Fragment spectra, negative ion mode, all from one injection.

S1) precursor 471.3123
161.0245(2)
321.2589(9) C24H33-
363.2700(3)
373.2537(3)
389.2861(2)
407.2943(5)
453.3013(100) C29H41O4- (loss of H2O)
454.3042(14)
471.3110(56) C29H43O5- precursor
-> Tentative composition C29H43O5-. (p = 0.81). CE 27.5.

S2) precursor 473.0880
59.0139(14) C2H3O2-
109.0297(29) C6H5O2-
151.0402(9) C8H7O3-
161.0245(16) C9H5O3-
185.0246(20)
221.0607(14) C15H9O2-
248.0478(10)
249.0558(23) C16H9O3-
251.0350(11)
265.0507(20) C16H9O4-
277.0509(21) C17H9O4-
279.0303(27)
293.0458(32) C17H9O5-
295.0614(15) C17H11O5-
321.0407(100)
322.0444(9)
339.0512(64) C18H11O7-
473.0882(27) C26H17O9- precursor
-> Ion C26H17O9-, likely [M-H]- of C26H18O9; structure open. (p = 0.95). CE 27.5.

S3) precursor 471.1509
59.0138(25) C2H3O2-
72.9931(17) C2HO3-
87.0088(17) C3H3O3-
112.9883(14) C4HO4-
119.0504(36) C8H7O-
132.0219(14)
134.0375(66) C8H6O2-•
145.0297(18) C9H5O2-
147.0453(16) C9H7O2-
160.0167(69)
163.0402(23) C9H7O3-
175.0402(100) C10H7O3-
193.0508(60) C10H9O4-
203.0352(39) C11H7O4-
233.0455(30) C12H9O5-
277.0355(37) C13H9O7-
307.0462(32) C14H11O8-
397.1141(76) C18H21O10- (loss of C3H6O2)
-> Ion formula C21H27O12-; adduct and structure open. (p = 0.98). CE 27.5.

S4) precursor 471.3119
72.9931(2) C2HO3-
109.0296(2) C6H5O2-
135.0455(2) C8H7O2-
189.1288(2) C13H17O-
197.0455(2) C9H9O5-
321.0410(2)
339.0502(1)
363.2702(2) C26H35O-
377.2879(1)
379.3004(5) C27H39O- (loss of C2H4O4)
391.3014(12) C28H39O- (loss of CH4O4)
407.2962(4) C28H39O2- (loss of CH2O2 + H2O)
409.3117(16) C28H41O2- (loss of CH2O3)
410.3155(2)
425.3065(6) C28H41O3- (loss of CH2O2)
441.3009(4) C28H41O4- (loss of CH2O)
453.3004(3) C29H41O4- (loss of H2O)
471.3118(100) C29H43O5- precursor
-> Ion formula C29H43O5-; adduct and structure open. (p = 1.00). CE 27.5.

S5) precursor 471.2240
59.0139(100) C2H3O2-
71.0138(2)
73.0295(4) C3H5O2-
101.0246(4) C4H5O3-
113.0246(2)
119.0504(8) C8H7O-
145.0297(5) C9H5O2-
163.0403(6) C9H7O3-
307.0821(2)
-> Ion C23H35O10-; neutral C23H36O10, RDBE 6; structure open. CE 27.5.

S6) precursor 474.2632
78.9591(32) O3P-
140.0121(6) C2H7NO4P-
152.9963(3)
196.0382(14) C5H11NO5P-
214.0486(4) C5H13NO6P-
277.2176(100) C18H29O2-
278.2210(7)
474.2632(24) C23H41NO7P- precursor
-> Level 3: LPE 18:3 | C23H42NO7P | [M-H]-. CE 27.5.

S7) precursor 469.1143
59.0139(83) C2H3O2-
71.0139(48) C3H3O2-
72.9932(38) C2HO3-
73.0295(49) C3H5O2-
101.0246(31) C4H5O3-
133.0298(20) C8H5O2-
135.0455(19) C8H7O2-
161.0247(73) C9H5O3-
161.0602(12) C10H9O2-
189.0922(11) C12H13O2-
189.1289(10)
201.0923(16) C13H13O2-
219.1391(17)
233.0820(17) C13H13O4-
247.1341(62)
249.1495(12)
265.1448(18)
307.0826(100) C15H15O7-
-> Tentative composition C24H21O10-. (p = 0.58). CE 27.5.

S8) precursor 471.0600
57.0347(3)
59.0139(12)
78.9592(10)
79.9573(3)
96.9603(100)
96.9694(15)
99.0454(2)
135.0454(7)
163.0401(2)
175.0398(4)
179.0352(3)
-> No annotation. CE 27.5.

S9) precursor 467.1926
59.0139(15) C2H3O2-
71.0139(10) C3H3O2-
73.0296(3)
85.0297(4) C4H5O2-
89.0246(5) C3H5O3-
92.0271(2)
93.0347(26) C6H5O-
101.0247(7) C4H5O3-
108.0221(3)
109.0299(2)
113.0246(4) C5H5O3-
136.0169(3)
137.0247(79) C7H5O3-
153.0198(2)
179.0353(11) C9H7O4-
239.0566(7) C11H11O6-
281.0675(3)
467.1927(100) C23H31O10- precursor
-> Ion C23H31O10-, likely [M-H]- of C23H32O10; structure open. (p = 0.99). CE 27.5.

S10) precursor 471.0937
72.9931(34) C2HO3-
87.0089(21) C3H3O3-
112.9883(30) C4HO4-
119.0504(87) C8H7O-
134.0376(62) C8H6O2-•
145.0297(51) C9H5O2-
147.0457(33) C9H7O2-
149.0611(18) C9H9O2-
160.0164(21)
162.0325(20) C9H6O3-•
163.0401(38) C9H7O3-
175.0402(52) C10H7O3-
193.0510(30) C10H9O4-
203.0352(100) C11H7O4-
215.0355(18) C12H7O4-
233.0458(80) C12H9O5-
277.0355(88) C13H9O7-
307.0464(78) C14H11O8-
-> Ion C23H19O11-, likely [M-H]- of C23H20O11; structure open. (p = 1.00). CE 27.5.
Chance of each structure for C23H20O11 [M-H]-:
- COc1cc(C=CC(=O)OC(C(=O)O)C(OC(=O)C=Cc2ccc(O)cc2)C(=O)O)ccc1O (in silico) (16%)
- something else (84%)

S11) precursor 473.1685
59.0139(100) C2H3O2-
71.0138(18) C3H3O2-
72.9931(6) C2HO3-
73.0296(13) C3H5O2-
85.0294(7) C4H5O2-
89.0247(13) C3H5O3-
101.0244(14) C4H5O3-
113.0245(8) C5H5O3-
119.0502(6) C8H7O-
134.0375(9)
135.0451(10) C8H7O2-
149.0090(6) C4H5O6-
160.0169(24)
175.0404(22) C10H7O3-
193.0508(16) C10H9O4-
413.2163(7)
429.1766(27) C20H29O10- (loss of CO2)
473.1656(22) C21H29O12- precursor
-> Ion C21H29O12-, likely [M-H]- of C21H30O12; structure open. (p = 0.97). CE 27.5.

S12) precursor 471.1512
59.0139(2)
81.0345(3)
91.0191(6)
119.0505(5) C8H7O-
135.1183(6) C10H15-
137.0975(9) C9H13O-
145.0296(2)
161.0974(3)
179.1079(100) C11H15O2-
180.1109(3)
205.0871(29) C12H13O3-
223.0977(9) C12H15O4-
427.1611(61) C20H27O10- (loss of CO2)
428.1636(5)
-> Level 4: C21H28O12 | [M-H]-. CE 27.5.

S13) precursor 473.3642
57.0343(1) C3H5O-
61.9883(1)
70.9134(1)
71.0502(2) C4H7O-
133.0298(1) C8H5O2-
161.0246(2) C9H5O3-
189.1799(1)
191.9493(1)
409.3484(1) C29H45O- (loss of CH2O2 + H2O)
411.3266(1) C28H43O2- (loss of C2H6O2)
413.3426(5) C28H45O2- (loss of C2H4O2)
447.9127(1)
473.3641(100) C30H49O4- precursor
-> Ion formula C30H49O4-; adduct and structure open. (p = 1.00). CE 27.5.

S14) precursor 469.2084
59.0139(100) C2H3O2-
71.0139(50) C3H3O2-
72.9932(11) C2HO3-
73.0295(52) C3H5O2-
83.0139(12) C4H3O2-
101.0246(41) C4H5O3-
113.0246(11) C5H5O3-
135.0453(11) C8H7O2-
161.0247(20) C9H5O3-
161.0457(9) C6H9O5-
189.1288(13) C13H17O-
219.1392(18) C14H19O2-
232.1111(11) C14H16O3-•
247.1341(72) C15H19O3-
249.1498(14) C15H21O3-
265.1445(17) C15H21O4-
307.0828(23) C15H15O7-
469.2083(85) C23H33O10- precursor
-> Ion C23H33O10-, likely [M-H]- of C23H34O10; structure open. (p = 0.94). CE 27.5.

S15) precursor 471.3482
377.2846(1) C27H37O- (loss of C3H10O3)
393.3182(1)
423.3272(1) C29H43O2- (loss of CH4O2)
471.3482(100) C30H47O4- precursor
-> Ion formula C30H47O4-; adduct and structure open. (p = 0.99). CE 27.5.

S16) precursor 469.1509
72.9931(83) C2HO3-
97.0659(8) C6H9O-
123.0454(7) C7H7O2-
134.0376(10)
135.0455(7) C8H7O2-
160.0167(15)
172.0531(15) C11H8O2-•
173.0609(17) C11H9O2-
174.0685(10)
175.0402(22) C10H7O3-
187.0766(100) C12H11O2-
201.0561(7) C12H9O3-
202.0638(21) C12H10O3-•
213.0920(9) C14H13O2-
219.1027(15) C13H15O3-
231.1028(50) C14H15O3-
275.0928(21) C15H15O5-
293.1034(81) C15H17O6-
-> Ion C25H25O9-, likely [M-H]- of C25H26O9; structure open. (p = 0.99). CE 27.5.

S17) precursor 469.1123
59.0139(34) C2H3O2-
71.0139(37) C3H3O2-
89.0245(56) C3H5O3-
97.0304(9)
101.0242(10) C4H5O3-
109.0296(20)
112.9887(12)
124.0168(11) C6H4O3-•
125.0246(29) C6H5O3-
131.0355(12) C5H7O4-
139.0400(26)
149.0452(21) C5H9O5-
153.0194(18)
233.0669(21) C9H13O7-
293.0877(100) C11H17O9-
328.8474(10)
433.1348(90) C18H25O12- (loss of HCl)
469.1088(58) C18H26ClO12- precursor
-> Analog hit: 2-[(3,4,5-trihydroxyoxan-2-yl)oxymethyl]-6-(3,4,5-trimethoxyphenoxy)oxane-3,4,5-triol | COc1cc(OC2OC(COC3OCC(O)C(O)C3O)C(O)C(O)C2O)cc(OC)c1OC | [M+Cl]- | delta -44.0262 | -C2H4O. Ion C18H26ClO12-, neutral C18H26O12. Treat the relationship as a lead only. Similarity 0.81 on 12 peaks. CE 27.5.

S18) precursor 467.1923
59.0139(18) C2H3O2-
71.0139(10) C3H3O2-
85.0295(4) C4H5O2-
89.0246(7) C3H5O3-
93.0347(28) C6H5O-
101.0245(8) C4H5O3-
108.0220(3)
109.0296(3)
113.0246(4) C5H5O3-
135.0454(3)
136.0168(4)
137.0246(81) C7H5O3-
152.0118(3)
179.0351(12) C9H7O4-
239.0564(9) C11H11O6-
281.0675(3)
423.1301(3) C20H23O10- (loss of C3H8)
467.1927(100) C23H31O10- precursor
-> Ion C23H31O10-, likely [M-H]- of C23H32O10; structure open. (p = 0.99). CE 27.5.

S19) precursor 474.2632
78.9591(8) O3P-
140.0121(3)
214.0489(3)
277.2175(100) C18H29O2-
278.2208(6)
474.2626(7) C23H41NO7P- precursor
-> lysophosphatidylethanolamine; LPE 18:3; C23H42NO7P; [M-H]-. The chain is known only by its carbons and double bonds. CE 27.5.

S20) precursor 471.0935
72.9932(35) C2HO3-
87.0089(31) C3H3O3-
112.9882(34) C4HO4-
119.0505(92) C8H7O-
134.0375(69) C8H6O2-•
145.0297(59) C9H5O2-
147.0454(40) C9H7O2-
149.0610(17) C9H9O2-
160.0168(24)
162.0327(26) C9H6O3-•
163.0404(40) C9H7O3-
175.0403(51) C10H7O3-
193.0506(31) C10H9O4-
203.0353(100) C11H7O4-
205.0504(22) C11H9O4-
233.0459(82) C12H9O5-
277.0356(93) C13H9O7-
307.0461(93) C14H11O8-
-> Ion C23H19O11-, likely [M-H]- of C23H20O11; structure open. (p = 1.00). CE 27.5.
Chance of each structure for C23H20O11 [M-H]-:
- COc1cc(C=CC(=O)OC(C(=O)O)C(OC(=O)C=Cc2ccc(O)cc2)C(=O)O)ccc1O (in silico) (16%)
- something else (84%)

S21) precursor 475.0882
59.0138(16) C2H3O2-
72.9931(45) C2HO3-
113.0246(21) C5H5O3-
123.0453(20) C7H7O2-
135.0454(54) C8H7O2-
143.0503(11) C10H7O-
161.0609(11) C10H9O2-
163.0767(35) C10H11O2-
171.0453(39) C11H7O2-
174.0324(21) C10H6O3-•
179.0351(25) C9H7O4-
189.0558(100) C11H9O3-
197.0457(39) C9H9O5-
207.0664(16) C11H11O4-
233.0456(85) C12H9O5-
251.0559(26) C12H11O6-
431.0982(21) C21H19O10- (loss of CO2)
475.0898(12) C22H19O12- precursor
-> Ion C22H19O12-, likely [M-H]- of C22H20O12; structure open. Likely class: Cinnamic acids and derivatives. (p = 0.99). CE 27.5.

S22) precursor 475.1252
59.0139(12) C2H3O2-
93.0348(3)
109.0296(8) C6H5O2-
119.0504(100) C8H7O-
134.0377(8)
137.0246(4)
152.0116(3)
153.0195(13) C7H5O4-
161.0246(4) C9H5O3-
163.0403(46) C9H7O3-
167.0353(10) C8H7O4-
177.0558(8) C10H9O3-
178.0276(4)
193.0507(5) C10H9O4-
281.0676(4)
297.0620(18) C13H13O8-
311.0775(21) C14H15O8-
475.1252(22) C23H23O11- precursor
-> Ion formula C23H23O11-; adduct and structure open. (p = 0.96). CE 27.5.

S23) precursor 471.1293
59.0139(38) C2H3O2-
72.9931(100) C2HO3-
119.0504(72) C8H7O-
134.0376(61) C8H6O2-•
135.0455(53) C8H7O2-
145.0297(36) C9H5O2-
147.0451(36) C9H7O2-
160.0168(22)
161.0246(44) C9H5O3-
163.0404(66) C9H7O3-
175.0400(53) C10H7O3-
193.0506(48) C10H9O4-
197.0456(57) C9H9O5-
203.0352(68) C11H7O4-
233.0455(50) C12H9O5-
277.0350(53) C13H9O7-
307.0466(53) C14H11O8-
309.0983(95) C15H17O7-
-> Ion C24H23O10-, likely [M-H]- of C24H24O10; structure open. (p = 0.91). CE 27.5.

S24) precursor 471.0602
79.9575(2)
96.9602(100) HO4S-
135.0455(3)
179.0351(2)
-> C19H19O12S- fits the precursor and fragments; [M-H]- of C19H20O12S. Structure not assigned. CE 27.5.

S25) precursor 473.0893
109.0297(27) C6H5O2-
151.0404(6) C8H7O3-
185.0246(21)
221.0610(10) C15H9O2-
237.0562(7) C15H9O3-
248.0480(8)
249.0560(20) C16H9O3-
251.0353(9)
265.0507(16) C16H9O4-
267.0664(6) C16H11O4-
277.0509(19) C17H9O4-
279.0302(19)
293.0459(29) C17H9O5-
295.0614(17) C17H11O5-
321.0406(100)
322.0443(7)
339.0511(61) C18H11O7-
473.0883(24) C26H17O9- precursor
-> Ion C26H17O9-, likely [M-H]- of C26H18O9; structure open. (p = 0.95). CE 27.5.

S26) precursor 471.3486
60.9930(2) CHO3-
351.2697(3) C25H35O-
353.2855(5) C25H37O-
354.2881(1)
383.2946(1)
407.2823(1)
407.3324(6) C29H43O- (loss of CH2O2 + H2O)
408.3354(1)
425.3431(1) C29H45O2- (loss of CH2O2)
453.3363(2)
471.3484(100) C30H47O4- precursor
-> Ion formula C30H47O4-; adduct and structure open. Likely class: Prenol lipids. (p = 1.00). CE 27.5.

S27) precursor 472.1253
61.9884(19)
133.0297(22) C8H5O2-
150.0326(3)
161.0246(100) C9H5O3-
162.0280(4)
174.0325(2)
203.0715(6) C12H11O3-
247.0978(7) C14H15O4-
409.1293(7)
-> Level 4: C23H22NO10-. CE 27.5.

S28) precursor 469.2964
59.0138(3) C2H3O2-
72.9932(2) C2HO3-
83.0503(9) C5H7O-
133.0293(2) C8H5O2-
135.0454(2) C8H7O2-
151.0399(3) C8H7O3-
160.0163(2)
161.0244(5) C9H5O3-
175.0400(5) C10H7O3-
311.2400(2)
341.2487(3) C23H33O2-
389.2849(3) C28H37O- (loss of CH4O4)
407.2978(5)
425.3069(2) C28H41O3- (loss of CO2)
439.2886(2)
451.2857(18) C29H39O4- (loss of H2O)
452.2901(2)
469.2958(100) C29H41O5- precursor
-> Ion formula C29H41O5-; adduct and structure open. (p = 1.00). CE 27.5.

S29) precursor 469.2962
161.0246(2)
389.2472(2)
405.2772(3)
423.2909(79) C28H39O3- (loss of CH2O2)
424.2943(7)
425.3074(2)
469.2960(100) C29H41O5- precursor
-> Ion formula C29H41O5-; adduct and structure open. (p = 0.97). CE 27.5.
